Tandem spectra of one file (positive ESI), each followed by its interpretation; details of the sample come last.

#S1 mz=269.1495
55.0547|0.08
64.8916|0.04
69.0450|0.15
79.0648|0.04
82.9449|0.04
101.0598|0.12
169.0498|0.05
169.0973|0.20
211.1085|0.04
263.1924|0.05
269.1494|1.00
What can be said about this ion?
Ion formula C13H21N2O4+; adduct and structure open. Another ion of the same compound would help confirm this. (p = 0.95). tR 32 s.
Peaks:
  m/z 269.1494 precursor
  m/z 211.1085 C10H15N2O3+ (loss of C3H6O)
  m/z 169.0973 C8H13N2O2+ (loss of C5H8O2)
  m/z 169.0498 C8H9O4+ (loss of C5H12N2)
  m/z 101.0598 C5H9O2+ (loss of C8H12N2O2)
  m/z 69.0450 C3H5N2+
  m/z 55.0547 C4H7+

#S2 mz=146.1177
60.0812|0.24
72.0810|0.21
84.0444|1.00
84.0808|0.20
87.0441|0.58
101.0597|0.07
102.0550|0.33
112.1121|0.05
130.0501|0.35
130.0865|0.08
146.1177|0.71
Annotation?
Ion formula C7H16NO2+; adduct and structure open. (p = 1.00). tR 16 s.
Peaks:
  m/z 146.1177 precursor
  m/z 130.0865 C6H12NO2+ (loss of CH4)
  m/z 102.0550 C4H8NO2+ (loss of C3H8)
  m/z 101.0597 C5H9O2+ (loss of C2H7N)
  m/z 87.0441 C4H7O2+ (loss of C3H9N)
  m/z 84.0808 C5H10N+ (loss of C2H6O2)
  m/z 84.0444 C4H6NO+ (loss of C3H10O)
  m/z 72.0810 C4H10N+ (loss of C3H6O2)
  m/z 60.0812 C3H10N+ (loss of C4H6O2)

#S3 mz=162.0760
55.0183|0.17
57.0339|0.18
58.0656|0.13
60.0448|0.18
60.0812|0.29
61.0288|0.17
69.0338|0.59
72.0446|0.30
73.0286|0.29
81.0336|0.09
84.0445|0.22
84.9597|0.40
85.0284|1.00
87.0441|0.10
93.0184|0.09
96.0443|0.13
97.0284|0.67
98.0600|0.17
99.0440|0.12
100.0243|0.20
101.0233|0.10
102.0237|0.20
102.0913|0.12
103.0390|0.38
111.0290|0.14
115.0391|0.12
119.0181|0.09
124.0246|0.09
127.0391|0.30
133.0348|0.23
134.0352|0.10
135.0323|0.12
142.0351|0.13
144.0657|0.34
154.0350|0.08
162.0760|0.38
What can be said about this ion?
Ion formula C6H12NO4+; adduct and structure open. (p = 1.00). tR 14 s.
Peaks:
  m/z 162.0760 precursor
  m/z 144.0657 C6H10NO3+ (loss of H2O)
  m/z 127.0391 C6H7O3+ (loss of H2O + NH3)
  m/z 115.0391 C5H7O3+ (loss of CH5NO)
  m/z 103.0390 C4H7O3+ (loss of C2H5NO)
  m/z 101.0233 C4H5O3+ (loss of C2H7NO)
  m/z 99.0440 C5H7O2+ (loss of CH5NO2)
  m/z 98.0600 C5H8NO+ (loss of CH2O2 + H2O)
  m/z 97.0284 C5H5O2+ (loss of CH7NO2)
  m/z 96.0443 C5H6NO+ (loss of CH6O3)
  m/z 93.0184 C2H5O4+ (loss of C4H7N)
  m/z 87.0441 C4H7O2+ (loss of C2H5NO2)
  m/z 85.0284 C4H5O2+ (loss of C2H7NO2)
  m/z 84.0445 C4H6NO+ (loss of C2H6O3)
  m/z 81.0336 C5H5O+ (loss of CH7NO3)
  m/z 73.0286 C3H5O2+ (loss of C3H7NO2)
  m/z 72.0446 C3H6NO+ (loss of C3H6O3)
  m/z 69.0338 C4H5O+ (loss of C2H7NO3)
  m/z 61.0288 C2H5O2+ (loss of C4H7NO2)
  m/z 60.0812 C3H10N+ (loss of C3H2O4)
  m/z 60.0448 C2H6NO+ (loss of C4H6O3)
  m/z 58.0656 C3H8N+ (loss of C3H4O4)
  m/z 57.0339 C3H5O+ (loss of C3H7NO3)
  m/z 55.0183 C3H3O+ (loss of C3H9NO3)

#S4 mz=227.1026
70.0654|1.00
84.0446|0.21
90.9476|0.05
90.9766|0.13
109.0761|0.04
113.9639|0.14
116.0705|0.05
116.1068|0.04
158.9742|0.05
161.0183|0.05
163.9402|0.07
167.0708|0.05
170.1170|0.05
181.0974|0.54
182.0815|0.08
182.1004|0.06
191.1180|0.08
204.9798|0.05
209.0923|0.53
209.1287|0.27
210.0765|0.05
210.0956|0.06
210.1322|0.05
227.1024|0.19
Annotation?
Likely formula C10H14N2O4 ([M+H]+, ion C10H15N2O4+). Class: Carboxylic acids and derivatives. (p = 0.93). tR 31 s.
Peaks:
  m/z 227.1024 precursor
  m/z 210.0765 C10H12NO4+ (loss of NH3)
  m/z 209.0923 C10H13N2O3+ (loss of H2O)
  m/z 182.0815 C9H12NO3+ (loss of CH3NO)
  m/z 181.0974 C9H13N2O2+ (loss of CH2O2)
  m/z 167.0708 C9H11O3+ (loss of CH4N2O)
  m/z 116.0705 C5H10NO2+ (loss of C5H5NO2)
  m/z 109.0761 C6H9N2+ (loss of C4H6O4)
  m/z 84.0446 C4H6NO+ (loss of C6H9NO3)
  m/z 70.0654 C4H8N+ (loss of C6H7NO4)
Ranked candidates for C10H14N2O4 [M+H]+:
  0.42 Cyclo(Pro-Glu), O=C(O)CCC1NC(=O)C2CCCN2C1=O
  0.58 not listed

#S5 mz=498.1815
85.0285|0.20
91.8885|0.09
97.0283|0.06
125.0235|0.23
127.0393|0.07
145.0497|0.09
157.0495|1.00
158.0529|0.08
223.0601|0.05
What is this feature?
Likely formula C19H28O14 ([M+NH4]+, ion C19H32NO14+). (p = 0.98). tR 27 s.
Peaks:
  m/z 223.0601 C11H11O5+
  m/z 157.0495 C7H9O4+
  m/z 145.0497 C6H9O4+
  m/z 127.0393 C6H7O3+
  m/z 125.0235 C6H5O3+
  m/z 97.0283 C5H5O2+
  m/z 85.0285 C4H5O2+
Ranked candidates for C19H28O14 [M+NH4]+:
  0.09 COc1cc(OC2OC(COC3OC(CO)C(O)C(O)C3O)C(O)C(O)C2O)cc(O)c1O (in silico)
  0.04 COc1c(O)cc(OC2OC(COC3OC(CO)C(O)C(O)C3O)C(O)C(O)C2O)cc1O (in silico)
  0.87 not listed

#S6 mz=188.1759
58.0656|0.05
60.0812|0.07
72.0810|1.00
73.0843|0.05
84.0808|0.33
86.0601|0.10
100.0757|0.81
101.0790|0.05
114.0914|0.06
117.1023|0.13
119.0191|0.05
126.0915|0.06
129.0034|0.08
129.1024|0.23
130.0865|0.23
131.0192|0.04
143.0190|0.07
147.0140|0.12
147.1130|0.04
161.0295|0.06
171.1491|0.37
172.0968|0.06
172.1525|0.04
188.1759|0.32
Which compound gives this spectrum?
Level 2: N1-Acetylspermidine | C9H21N3O | [M+H]+ | CC(=O)NCCCNCCCCN. Class: Organic acids and derivatives > Carboximidic acids and derivatives. tR 14 s.
Peaks:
  m/z 188.1759 precursor
  m/z 171.1491 C9H19N2O+ (loss of NH3)
  m/z 129.1024 C6H13N2O+ from *CNCCCNC(C)=O
  m/z 117.1023 C5H13N2O+ from *NCCCNC(C)=O
  m/z 114.0914 C6H12NO+ (loss of C3H10N2)
  m/z 100.0757 C5H10NO+ from *CCCNC(C)=O
  m/z 84.0808 C5H10N+ (loss of C4H12N2O)
  m/z 72.0810 C4H10N+ from *CCCCN
  m/z 60.0812 C3H10N+ (loss of C6H12N2O)
  m/z 58.0656 C3H8N+ (loss of C6H14N2O)

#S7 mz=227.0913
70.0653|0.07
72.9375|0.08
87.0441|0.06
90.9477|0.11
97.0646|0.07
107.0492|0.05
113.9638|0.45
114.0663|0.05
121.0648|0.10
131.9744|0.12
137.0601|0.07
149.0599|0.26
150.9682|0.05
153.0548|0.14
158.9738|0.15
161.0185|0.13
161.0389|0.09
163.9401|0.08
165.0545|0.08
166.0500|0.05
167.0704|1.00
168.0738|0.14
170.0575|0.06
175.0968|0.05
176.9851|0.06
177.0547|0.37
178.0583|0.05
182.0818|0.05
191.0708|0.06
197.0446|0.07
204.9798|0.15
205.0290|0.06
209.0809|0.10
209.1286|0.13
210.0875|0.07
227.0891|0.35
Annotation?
Likely formula C11H14O5 ([M+H]+, ion C11H15O5+). (p = 0.91). tR 28 s.
Peaks:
  m/z 227.0891 precursor
  m/z 209.0809 C11H13O4+ (loss of H2O)
  m/z 197.0446 C9H9O5+ (loss of C2H6)
  m/z 191.0708 C11H11O3+ (loss of 2 H2O)
  m/z 177.0547 C10H9O3+ (loss of CH6O2)
  m/z 167.0704 C9H11O3+ (loss of C2H4O2)
  m/z 165.0545 C9H9O3+ (loss of C2H6O2)
  m/z 153.0548 C8H9O3+ (loss of C3H6O2)
  m/z 149.0599 C9H9O2+ (loss of C2H6O3)
  m/z 137.0601 C8H9O2+ (loss of C3H6O3)
  m/z 121.0648 C8H9O+ (loss of C3H6O4)
  m/z 107.0492 C7H7O+ (loss of C4H8O4)
  m/z 97.0646 C6H9O+ (loss of C5H6O4)
  m/z 87.0441 C4H7O2+ (loss of C7H8O3)

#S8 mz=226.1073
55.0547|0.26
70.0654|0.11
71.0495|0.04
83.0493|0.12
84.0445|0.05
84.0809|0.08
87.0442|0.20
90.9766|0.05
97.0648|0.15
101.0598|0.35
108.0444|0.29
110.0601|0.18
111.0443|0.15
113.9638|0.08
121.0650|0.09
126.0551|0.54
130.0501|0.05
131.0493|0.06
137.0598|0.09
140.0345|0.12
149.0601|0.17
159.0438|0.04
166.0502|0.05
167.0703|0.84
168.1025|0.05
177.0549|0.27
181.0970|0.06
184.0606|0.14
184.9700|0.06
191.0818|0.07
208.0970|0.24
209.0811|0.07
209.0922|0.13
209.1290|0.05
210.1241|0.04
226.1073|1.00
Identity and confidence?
Ion formula C11H16NO4+; adduct and structure open. (p = 0.99). tR 23 s.
Peaks:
  m/z 226.1073 precursor
  m/z 209.0811 C11H13O4+ (loss of NH3)
  m/z 208.0970 C11H14NO3+ (loss of H2O)
  m/z 184.0606 C8H10NO4+ (loss of C3H6)
  m/z 177.0549 C10H9O3+ (loss of CH7NO)
  m/z 168.1025 C9H14NO2+ (loss of C2H2O2)
  m/z 167.0703 C9H11O3+ (loss of C2H5NO)
  m/z 166.0502 C8H8NO3+ (loss of C3H8O)
  m/z 159.0438 C10H7O2+ (loss of CH9NO2)
  m/z 149.0601 C9H9O2+ (loss of C2H7NO2)
  m/z 140.0345 C6H6NO3+ (loss of C5H10O)
  m/z 137.0598 C8H9O2+ (loss of C3H7NO2)
  m/z 131.0493 C9H7O+ (loss of C2H9NO3)
  m/z 130.0501 C5H8NO3+ (loss of C6H8O)
  m/z 126.0551 C6H8NO2+ (loss of C5H8O2)
  m/z 121.0650 C8H9O+ (loss of C3H7NO3)
  m/z 111.0443 C6H7O2+ (loss of C5H9NO2)
  m/z 110.0601 C6H8NO+ (loss of C5H8O3)
  m/z 108.0444 C6H6NO+ (loss of C5H10O3)
  m/z 101.0598 C5H9O2+ (loss of C6H7NO2)
  m/z 97.0648 C6H9O+ (loss of C5H7NO3)
  m/z 87.0442 C4H7O2+ (loss of C7H9NO2)
  m/z 84.0809 C5H10N+ (loss of C6H6O4)
  m/z 84.0445 C4H6NO+ (loss of C7H10O3)
  m/z 83.0493 C5H7O+ (loss of C6H9NO3)
  m/z 71.0495 C4H7O+ (loss of C7H9NO3)
  m/z 70.0654 C4H8N+ (loss of C7H8O4)
  m/z 55.0547 C4H7+ (loss of C7H9NO4)

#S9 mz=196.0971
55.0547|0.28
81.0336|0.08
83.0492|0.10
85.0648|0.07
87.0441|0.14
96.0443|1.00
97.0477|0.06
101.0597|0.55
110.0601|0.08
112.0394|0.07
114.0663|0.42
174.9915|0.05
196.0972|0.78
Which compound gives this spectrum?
Ion formula C10H14NO3+; adduct and structure open. (p = 0.99). tR 22 s.
Peaks:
  m/z 196.0972 precursor
  m/z 112.0394 C5H6NO2+ (loss of C5H8O)
  m/z 110.0601 C6H8NO+ (loss of C4H6O2)
  m/z 101.0597 C5H9O2+ (loss of C5H5NO)
  m/z 96.0443 C5H6NO+ (loss of C5H8O2)
  m/z 87.0441 C4H7O2+ (loss of C6H7NO)
  m/z 85.0648 C5H9O+ (loss of C5H5NO2)
  m/z 83.0492 C5H7O+ (loss of C5H7NO2)
  m/z 81.0336 C5H5O+ (loss of C5H9NO2)
  m/z 55.0547 C4H7+ (loss of C6H7NO3)
Ranked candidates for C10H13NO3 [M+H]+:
  0.14 5-(4-oxo-1-pyridinyl)pentanoic acid, O=C(O)CCCCn1ccc(=O)cc1
  0.03 O=C([O-])CCCC[n+]1cccc(O)c1 (in silico)
  0.83 not listed

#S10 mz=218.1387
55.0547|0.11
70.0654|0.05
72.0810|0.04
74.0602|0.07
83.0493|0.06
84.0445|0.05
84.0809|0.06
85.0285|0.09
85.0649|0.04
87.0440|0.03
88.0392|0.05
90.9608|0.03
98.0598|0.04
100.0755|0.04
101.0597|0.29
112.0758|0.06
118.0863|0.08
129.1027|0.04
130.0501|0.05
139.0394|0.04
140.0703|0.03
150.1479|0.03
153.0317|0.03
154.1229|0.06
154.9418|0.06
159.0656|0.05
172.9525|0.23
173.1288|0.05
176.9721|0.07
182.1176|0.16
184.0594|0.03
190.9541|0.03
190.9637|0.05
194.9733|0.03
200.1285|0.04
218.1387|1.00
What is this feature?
Ion formula C10H20NO4+; adduct and structure open. (p = 0.99). tR 23 s.
Peaks:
  m/z 218.1387 precursor
  m/z 200.1285 C10H18NO3+ (loss of H2O)
  m/z 182.1176 C10H16NO2+ (loss of 2 H2O)
  m/z 159.0656 C7H11O4+ (loss of C3H9N)
  m/z 154.1229 C9H16NO+ (loss of CH2O2 + H2O)
  m/z 140.0703 C7H10NO2+ (loss of C3H10O2)
  m/z 130.0501 C5H8NO3+ (loss of C5H12O)
  m/z 118.0863 C5H12NO2+ (loss of C5H8O2)
  m/z 112.0758 C6H10NO+ (loss of C4H10O3)
  m/z 101.0597 C5H9O2+ (loss of C5H11NO2)
  m/z 100.0755 C5H10NO+ (loss of C5H10O3)
  m/z 98.0598 C5H8NO+ (loss of C5H12O3)
  m/z 88.0392 C3H6NO2+ (loss of C7H14O2)
  m/z 87.0440 C4H7O2+ (loss of C6H13NO2)
  m/z 85.0649 C5H9O+ (loss of C5H11NO3)
  m/z 85.0285 C4H5O2+ (loss of C6H15NO2)
  m/z 84.0809 C5H10N+ (loss of C5H10O4)
  m/z 84.0445 C4H6NO+ (loss of C6H14O3)
  m/z 83.0493 C5H7O+ (loss of C5H13NO3)
  m/z 74.0602 C3H8NO+ (loss of C7H12O3)
  m/z 72.0810 C4H10N+ (loss of C6H10O4)
  m/z 70.0654 C4H8N+ (loss of C6H12O4)
  m/z 55.0547 C4H7+ (loss of C6H13NO4)

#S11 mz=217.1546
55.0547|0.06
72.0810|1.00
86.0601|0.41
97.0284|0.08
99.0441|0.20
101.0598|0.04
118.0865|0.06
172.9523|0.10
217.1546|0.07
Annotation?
Likely formula C10H20N2O3 ([M+H]+, ion C10H21N2O3+). Class: Carboxylic acids and derivatives. (p = 0.96). tR 28 s.
Peaks:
  m/z 217.1546 precursor
  m/z 118.0865 C5H12NO2+ (loss of C5H9NO)
  m/z 101.0598 C5H9O2+ (loss of C5H12N2O)
  m/z 99.0441 C5H7O2+ (loss of C5H14N2O)
  m/z 97.0284 C5H5O2+ (loss of C5H16N2O)
  m/z 86.0601 C4H8NO+ (loss of C6H13NO2)
  m/z 72.0810 C4H10N+ (loss of C6H11NO3)
  m/z 55.0547 C4H7+ (loss of C6H14N2O3)
Ranked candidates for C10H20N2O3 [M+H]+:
  0.19 Valylvaline, CC(C)C(N)C(=O)NC(C(=O)O)C(C)C
  0.81 not listed

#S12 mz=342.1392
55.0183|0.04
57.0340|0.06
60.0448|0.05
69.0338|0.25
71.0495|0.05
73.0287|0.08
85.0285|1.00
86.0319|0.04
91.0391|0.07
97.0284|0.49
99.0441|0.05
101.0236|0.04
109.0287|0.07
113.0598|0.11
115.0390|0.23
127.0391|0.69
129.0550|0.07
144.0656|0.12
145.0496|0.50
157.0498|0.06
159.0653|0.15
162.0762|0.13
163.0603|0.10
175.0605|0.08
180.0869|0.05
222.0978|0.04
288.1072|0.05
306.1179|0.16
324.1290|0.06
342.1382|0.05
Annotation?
Likely formula C12H20O10 ([M+NH4]+, ion C12H24NO10+). (p = 0.92). tR 18 s.
Peaks:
  m/z 342.1382 precursor
  m/z 324.1290 C12H22NO9+ (loss of H2O)
  m/z 306.1179 C12H20NO8+ (loss of 2 H2O)
  m/z 288.1072 C12H18NO7+ (loss of 3 H2O)
  m/z 222.0978 C8H16NO6+ (loss of C4H8O4)
  m/z 180.0869 C6H14NO5+ (loss of C6H10O5)
  m/z 175.0605 C7H11O5+ (loss of C5H13NO5)
  m/z 163.0603 C6H11O5+ (loss of C6H13NO5)
  m/z 162.0762 C6H12NO4+ (loss of C6H12O6)
  m/z 159.0653 C7H11O4+ (loss of C5H13NO6)
  m/z 157.0498 C7H9O4+ (loss of C5H15NO6)
  m/z 145.0496 C6H9O4+ (loss of C6H15NO6)
  m/z 129.0550 C6H9O3+
  m/z 127.0391 C6H7O3+
  m/z 115.0390 C5H7O3+
  m/z 113.0598 C6H9O2+
  m/z 109.0287 C6H5O2+
  m/z 101.0236 C4H5O3+
  m/z 99.0441 C5H7O2+
  m/z 97.0284 C5H5O2+
  m/z 91.0391 C3H7O3+
  m/z 85.0285 C4H5O2+
  m/z 73.0287 C3H5O2+
  m/z 71.0495 C4H7O+
  m/z 69.0338 C4H5O+
  m/z 57.0340 C3H5O+
  m/z 55.0183 C3H3O+
Ranked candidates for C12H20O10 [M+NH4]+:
  0.11 bis-fructose 2',1:2,1'-dianhydride, OCC1OC2(COC3(CO2)OC(CO)C(O)C3O)C(O)C1O
  0.10 OCC1OC(O)C(O)C(O)C1OC1OC2COC(C2O)C1O
  0.10 OCC1OC2OCC3(OCC(O)C(O)C3O)OC2C(O)C1O
  0.10 OCC1OC2OC3C(OC(CO)C(O)C3O)OC2C(O)C1O
  0.09 OCC1OC2OCC3(OC(CO)C(O)C3O)OC2C(O)C1O
  0.50 not listed

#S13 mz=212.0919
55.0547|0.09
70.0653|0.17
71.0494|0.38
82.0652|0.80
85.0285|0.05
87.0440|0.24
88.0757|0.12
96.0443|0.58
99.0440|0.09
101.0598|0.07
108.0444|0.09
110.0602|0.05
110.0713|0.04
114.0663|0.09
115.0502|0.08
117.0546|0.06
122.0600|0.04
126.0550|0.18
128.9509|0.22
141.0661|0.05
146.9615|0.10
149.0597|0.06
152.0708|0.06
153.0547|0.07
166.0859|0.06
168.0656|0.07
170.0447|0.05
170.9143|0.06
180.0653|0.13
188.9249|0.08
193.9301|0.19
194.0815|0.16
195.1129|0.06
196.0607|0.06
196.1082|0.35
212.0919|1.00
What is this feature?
Ion formula C10H14NO4+; adduct and structure open. (p = 0.98). tR 19 s.
Peaks:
  m/z 212.0919 precursor
  m/z 196.0607 C9H10NO4+ (loss of CH4)
  m/z 194.0815 C10H12NO3+ (loss of H2O)
  m/z 180.0653 C9H10NO3+ (loss of CH4O)
  m/z 170.0447 C7H8NO4+ (loss of C3H6)
  m/z 168.0656 C8H10NO3+ (loss of C2H4O)
  m/z 166.0859 C9H12NO2+ (loss of CH2O2)
  m/z 153.0547 C8H9O3+ (loss of C2H5NO)
  m/z 152.0708 C8H10NO2+ (loss of C2H4O2)
  m/z 149.0597 C9H9O2+ (loss of CH5NO2)
  m/z 126.0550 C6H8NO2+ (loss of C4H6O2)
  m/z 122.0600 C7H8NO+ (loss of C3H6O3)
  m/z 117.0546 C5H9O3+ (loss of C5H5NO)
  m/z 110.0602 C6H8NO+ (loss of C4H6O3)
  m/z 108.0444 C6H6NO+ (loss of C4H8O3)
  m/z 101.0598 C5H9O2+ (loss of C5H5NO2)
  m/z 99.0440 C5H7O2+ (loss of C5H7NO2)
  m/z 96.0443 C5H6NO+ (loss of C5H8O3)
  m/z 88.0757 C4H10NO+ (loss of C6H4O3)
  m/z 87.0440 C4H7O2+ (loss of C6H7NO2)
  m/z 85.0285 C4H5O2+ (loss of C6H9NO2)
  m/z 82.0652 C5H8N+ (loss of C5H6O4)
  m/z 71.0494 C4H7O+ (loss of C6H7NO3)
  m/z 70.0653 C4H8N+ (loss of C6H6O4)
  m/z 55.0547 C4H7+ (loss of C6H7NO4)

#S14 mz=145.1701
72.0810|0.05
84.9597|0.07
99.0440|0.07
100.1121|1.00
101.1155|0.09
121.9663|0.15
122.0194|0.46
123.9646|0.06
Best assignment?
Likely formula C8H20N2 ([M+H]+, ion C8H21N2+). Class: Organonitrogen compounds. (p = 0.92). tR 4 s.
Peaks:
  m/z 100.1121 C6H14N+ (loss of C2H7N)
  m/z 72.0810 C4H10N+ (loss of C4H11N)

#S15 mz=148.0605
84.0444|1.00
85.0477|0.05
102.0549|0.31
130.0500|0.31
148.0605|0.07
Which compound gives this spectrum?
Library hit: glutamic acid; C5H9NO4; [M+H]+; NC(CCC(=O)O)C(=O)O. Isomers are not excluded. Class: Organic acids and derivatives / Carboxylic acids and derivatives. tR 18 s.
Peaks:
  m/z 148.0605 precursor
  m/z 130.0500 C5H8NO3+ (loss of H2O)
  m/z 102.0549 C4H8NO2+ (loss of CH2O2)
  m/z 84.0444 C4H6NO+ (loss of CH2O2 + H2O)

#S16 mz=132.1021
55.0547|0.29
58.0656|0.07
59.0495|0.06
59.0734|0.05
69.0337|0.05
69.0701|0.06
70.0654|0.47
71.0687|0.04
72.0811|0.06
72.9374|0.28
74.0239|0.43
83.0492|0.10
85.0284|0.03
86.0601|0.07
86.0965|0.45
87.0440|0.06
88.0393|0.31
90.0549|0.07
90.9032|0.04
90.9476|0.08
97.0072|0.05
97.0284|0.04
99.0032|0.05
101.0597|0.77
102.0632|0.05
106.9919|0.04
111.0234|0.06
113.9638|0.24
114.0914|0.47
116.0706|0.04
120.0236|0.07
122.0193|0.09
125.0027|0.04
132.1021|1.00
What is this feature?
Likely formula C6H13NO2 ([M+H]+, ion C6H14NO2+). (p = 0.94). tR 18 s.
Peaks:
  m/z 132.1021 precursor
  m/z 116.0706 C5H10NO2+ (loss of CH4)
  m/z 114.0914 C6H12NO+ (loss of H2O)
  m/z 101.0597 C5H9O2+ (loss of CH5N)
  m/z 90.0549 C3H8NO2+ (loss of C3H6)
  m/z 88.0393 C3H6NO2+ (loss of C3H8)
  m/z 87.0440 C4H7O2+ (loss of C2H7N)
  m/z 86.0965 C5H12N+ (loss of CH2O2)
  m/z 86.0601 C4H8NO+ (loss of C2H6O)
  m/z 83.0492 C5H7O+ (loss of CH7NO)
  m/z 74.0239 C2H4NO2+ (loss of C4H10)
  m/z 72.0811 C4H10N+ (loss of C2H4O2)
  m/z 70.0654 C4H8N+ (loss of C2H6O2)
  m/z 69.0701 C5H9+ (loss of CH5NO2)
  m/z 69.0337 C4H5O+ (loss of C2H9NO)
  m/z 59.0495 C3H7O+ (loss of C3H7NO)
  m/z 58.0656 C3H8N+ (loss of C3H6O2)
  m/z 55.0547 C4H7+ (loss of C2H7NO2)
Ranked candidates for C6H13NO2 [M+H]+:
  0.34 5-(methylamino)pentanoic acid, CNCCCCC(=O)O
  0.66 not listed

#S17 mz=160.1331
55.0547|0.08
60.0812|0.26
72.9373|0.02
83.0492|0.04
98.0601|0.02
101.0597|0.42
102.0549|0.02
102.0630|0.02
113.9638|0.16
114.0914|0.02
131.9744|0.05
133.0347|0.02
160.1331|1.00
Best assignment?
Ion formula C8H18NO2+; adduct and structure open. (p = 1.00). tR 17 s.
Peaks:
  m/z 160.1331 precursor
  m/z 114.0914 C6H12NO+ (loss of C2H6O)
  m/z 102.0549 C4H8NO2+ (loss of C4H10)
  m/z 101.0597 C5H9O2+ (loss of C3H9N)
  m/z 98.0601 C5H8NO+ (loss of C3H10O)
  m/z 83.0492 C5H7O+ (loss of C3H11NO)
  m/z 60.0812 C3H10N+ (loss of C5H8O2)
  m/z 55.0547 C4H7+ (loss of C4H11NO2)

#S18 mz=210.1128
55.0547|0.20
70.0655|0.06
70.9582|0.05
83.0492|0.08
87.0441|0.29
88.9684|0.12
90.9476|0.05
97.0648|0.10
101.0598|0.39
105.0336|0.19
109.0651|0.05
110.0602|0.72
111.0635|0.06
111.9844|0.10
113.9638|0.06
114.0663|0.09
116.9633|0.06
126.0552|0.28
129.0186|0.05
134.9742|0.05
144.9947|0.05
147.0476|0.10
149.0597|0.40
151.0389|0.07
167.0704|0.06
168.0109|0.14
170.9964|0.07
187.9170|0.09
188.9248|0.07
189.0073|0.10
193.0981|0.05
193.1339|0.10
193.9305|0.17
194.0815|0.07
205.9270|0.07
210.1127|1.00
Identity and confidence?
Ion formula C11H16NO3+; adduct and structure open. (p = 0.99). tR 30 s.
Peaks:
  m/z 210.1127 precursor
  m/z 194.0815 C10H12NO3+ (loss of CH4)
  m/z 167.0704 C9H11O3+ (loss of C2H5N)
  m/z 151.0389 C8H7O3+ (loss of C3H9N)
  m/z 149.0597 C9H9O2+ (loss of C2H7NO)
  m/z 126.0552 C6H8NO2+ (loss of C5H8O)
  m/z 110.0602 C6H8NO+ (loss of C5H8O2)
  m/z 109.0651 C7H9O+ (loss of C4H7NO2)
  m/z 105.0336 C7H5O+ (loss of C4H11NO2)
  m/z 101.0598 C5H9O2+ (loss of C6H7NO)
  m/z 97.0648 C6H9O+ (loss of C5H7NO2)
  m/z 87.0441 C4H7O2+ (loss of C7H9NO)
  m/z 83.0492 C5H7O+ (loss of C6H9NO2)
  m/z 70.0655 C4H8N+ (loss of C7H8O3)
  m/z 55.0547 C4H7+ (loss of C7H9NO3)

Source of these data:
Source: Homo sapiens
Instrument: Q Exactive
Study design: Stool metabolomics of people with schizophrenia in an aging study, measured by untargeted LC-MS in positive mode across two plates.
Clinical group: schizophrenia
Method: positive mode, Q Exactive
Material: stool
Project: Schizophrenia and aging study
